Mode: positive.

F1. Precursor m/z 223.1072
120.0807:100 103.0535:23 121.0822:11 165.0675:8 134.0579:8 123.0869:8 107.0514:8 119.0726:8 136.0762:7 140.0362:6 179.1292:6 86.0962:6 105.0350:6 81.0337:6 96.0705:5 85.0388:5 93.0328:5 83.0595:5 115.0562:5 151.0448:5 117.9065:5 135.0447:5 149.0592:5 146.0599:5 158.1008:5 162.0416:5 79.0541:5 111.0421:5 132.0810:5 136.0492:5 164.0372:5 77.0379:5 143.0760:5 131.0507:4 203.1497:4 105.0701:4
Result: Ion C11H15N2O3+, likely [M+H]+ of C11H14N2O3; structure open. Class: Carboxylic acids and derivatives. Observed at 0.9 min.
Ranked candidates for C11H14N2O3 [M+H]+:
- 7% 2-(methylcarbamoylamino)-3-phenylpropanoic acid, CNC(=O)NC(Cc1ccccc1)C(=O)O
- 5% Glycyl-phenylalanine, NCC(=O)NC(Cc1ccccc1)C(=O)O
- 88% not listed

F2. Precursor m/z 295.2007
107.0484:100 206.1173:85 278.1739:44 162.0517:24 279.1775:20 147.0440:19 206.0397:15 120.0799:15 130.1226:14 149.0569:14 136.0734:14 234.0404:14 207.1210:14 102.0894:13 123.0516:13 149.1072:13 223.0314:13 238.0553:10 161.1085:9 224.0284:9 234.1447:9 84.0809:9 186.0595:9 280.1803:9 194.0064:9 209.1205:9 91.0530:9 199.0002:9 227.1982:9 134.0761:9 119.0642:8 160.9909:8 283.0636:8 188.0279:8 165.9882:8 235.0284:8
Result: Ion C16H27N2O3+, likely [M+H]+ of C16H26N2O3; structure open. Observed at 1.8 min.

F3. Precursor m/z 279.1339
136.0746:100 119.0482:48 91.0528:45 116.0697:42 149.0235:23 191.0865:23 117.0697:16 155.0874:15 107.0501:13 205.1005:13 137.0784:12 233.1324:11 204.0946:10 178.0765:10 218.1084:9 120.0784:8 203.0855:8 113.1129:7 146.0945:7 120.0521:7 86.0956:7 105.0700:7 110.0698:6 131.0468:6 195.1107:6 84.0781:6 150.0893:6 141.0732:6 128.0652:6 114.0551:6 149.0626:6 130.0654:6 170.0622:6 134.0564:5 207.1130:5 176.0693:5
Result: Ion C14H19N2O4+, likely [M+H]+ of C14H18N2O4; structure open. Class: Carboxylic acids and derivatives. Observed at 0.7 min.

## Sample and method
Species: Mus musculus
Mass spectrometer: maXis
Treatment: drinking water only (control)
Time: day after treatment: d9
Treatment stage: Post-treatment
Method: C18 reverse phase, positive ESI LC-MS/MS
Material: feces
Tags: Metabolomics
MassIVE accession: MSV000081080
